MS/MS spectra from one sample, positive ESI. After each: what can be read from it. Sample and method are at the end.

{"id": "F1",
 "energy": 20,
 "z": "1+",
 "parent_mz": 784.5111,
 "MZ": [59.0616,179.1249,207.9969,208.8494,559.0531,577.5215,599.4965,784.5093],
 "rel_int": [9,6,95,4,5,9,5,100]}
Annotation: Lipid PS 34:1 (C40H76NO10P, [M+Na]+); chains and positions are not fixed. This ion alone may not settle the call. (p = 0.92). tR 455 s.

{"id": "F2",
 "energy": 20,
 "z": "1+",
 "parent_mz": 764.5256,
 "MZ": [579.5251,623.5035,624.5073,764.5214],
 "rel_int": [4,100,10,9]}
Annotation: Fragments are those of a phosphatidylethanolamine. Mass fits PE 38:6, C43H74NO8P, as [M+H]+. Only the total of carbons and double bonds is known. tR 459 s.

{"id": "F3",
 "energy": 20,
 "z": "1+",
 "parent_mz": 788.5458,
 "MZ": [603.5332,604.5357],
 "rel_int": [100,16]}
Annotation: phosphatidylserine; PS 36:2; C42H78NO10P; [M+H]+. tR 463 s.

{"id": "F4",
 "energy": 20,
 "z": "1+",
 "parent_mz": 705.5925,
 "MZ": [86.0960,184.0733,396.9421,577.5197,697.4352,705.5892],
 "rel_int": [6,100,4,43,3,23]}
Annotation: Fragments are those of a sphingomyelin. Mass fits SM 34:0;O2, C39H81N2O6P, as [M+H]+. tR 474 s.

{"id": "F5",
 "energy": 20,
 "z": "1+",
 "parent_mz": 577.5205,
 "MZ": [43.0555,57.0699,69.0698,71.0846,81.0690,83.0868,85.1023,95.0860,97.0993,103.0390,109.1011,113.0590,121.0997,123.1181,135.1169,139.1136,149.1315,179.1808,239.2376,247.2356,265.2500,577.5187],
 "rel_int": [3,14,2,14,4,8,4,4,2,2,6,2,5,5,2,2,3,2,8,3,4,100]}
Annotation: Composition C37H69O4+; not identified further. Class: Glycerolipids. (p = 0.99). tR 478 s.

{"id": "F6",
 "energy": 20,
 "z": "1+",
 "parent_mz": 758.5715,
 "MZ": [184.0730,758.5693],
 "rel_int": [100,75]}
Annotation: Lipid: PC 34:2 (C42H80NO8P, [M+H]+). tR 478 s.

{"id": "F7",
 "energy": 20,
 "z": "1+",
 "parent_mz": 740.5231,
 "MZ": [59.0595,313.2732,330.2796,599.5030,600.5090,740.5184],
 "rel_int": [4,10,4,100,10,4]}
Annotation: Fragments are those of a phosphatidylethanolamine. Mass fits PE 36:4, C41H74NO8P, as [M+H]+. tR 480 s.

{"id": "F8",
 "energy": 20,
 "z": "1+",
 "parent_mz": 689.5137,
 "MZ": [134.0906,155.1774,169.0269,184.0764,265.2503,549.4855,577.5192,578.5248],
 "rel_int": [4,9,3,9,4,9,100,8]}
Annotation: C38H74O8P+; most likely C38H73O8P as [M+H]+. No structure assigned. Class: Glycerophospholipids. (p = 1.00). tR 486 s.
Ranked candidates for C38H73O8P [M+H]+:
0.20 CCCCCCCCC=CCCCCCCCC(=O)OC(COC(=O)CCCCCCCCCCCCCCC)COP(=O)(O)OC
0.12 CCCCCCCCCC=CCCCCCCCCCC(=O)OC(COC(=O)CCCCCCCCCCCC)COP(=O)(O)OC
0.11 CCCCCCCCCC=CCCCCCCCC(=O)OC(COC(=O)CCCCCCCCCCCCCC)COP(=O)(O)OC
0.05 CCCCCCCCC=CCCCCCCCCCC(=O)OC(COC(=O)CCCCCCCCCCCCC)COP(=O)(O)OC
0.05 CCCCCCC=CCCCCCCCCCC(=O)OC(COC(=O)CCCCCCCCCCCCCCC)COP(=O)(O)OC
0.47 something else

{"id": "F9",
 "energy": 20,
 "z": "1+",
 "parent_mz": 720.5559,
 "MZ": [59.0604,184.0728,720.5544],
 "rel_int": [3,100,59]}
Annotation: PC 31:0, C39H78NO8P, [M+H]+; phosphatidylcholine by its class-specific fragments. Sum composition; the individual chains are not resolved. tR 488 s.

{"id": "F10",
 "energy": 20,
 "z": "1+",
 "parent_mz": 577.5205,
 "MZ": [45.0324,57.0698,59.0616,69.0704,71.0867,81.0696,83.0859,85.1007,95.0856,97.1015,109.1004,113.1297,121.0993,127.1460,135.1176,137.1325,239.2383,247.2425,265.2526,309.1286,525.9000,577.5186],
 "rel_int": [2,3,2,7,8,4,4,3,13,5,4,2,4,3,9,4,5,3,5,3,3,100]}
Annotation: Composition C37H69O4+; not identified further. Class: Glycerolipids. (p = 0.99). tR 503 s.

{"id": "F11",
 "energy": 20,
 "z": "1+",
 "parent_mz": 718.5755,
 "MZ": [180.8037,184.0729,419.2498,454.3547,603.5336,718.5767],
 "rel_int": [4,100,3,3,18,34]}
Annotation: [M+H]+ of PC O-32:1, C40H80NO7P (rule-based lipid annotation). Only the total of carbons and double bonds is known. tR 523 s.

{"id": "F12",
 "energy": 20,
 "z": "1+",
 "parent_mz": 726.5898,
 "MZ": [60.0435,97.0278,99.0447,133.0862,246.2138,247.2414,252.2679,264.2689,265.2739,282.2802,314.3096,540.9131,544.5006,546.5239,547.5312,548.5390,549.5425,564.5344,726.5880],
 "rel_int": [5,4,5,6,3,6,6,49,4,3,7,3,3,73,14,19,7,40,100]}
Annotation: hexosylceramide; HexCer 18:1;O2/18:1; C42H79NO8; [M+H]+. tR 530 s.

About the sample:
Species named by the depositors: Mesocricetus auratus
MS platform: Agilent 6545 QTOF
Sample metadata: material: Brain; chromatography: Reversed phase; Agilent InfinityLab Poroshell 120 EC-C18 (100 x 3mm,2.7um)
Title: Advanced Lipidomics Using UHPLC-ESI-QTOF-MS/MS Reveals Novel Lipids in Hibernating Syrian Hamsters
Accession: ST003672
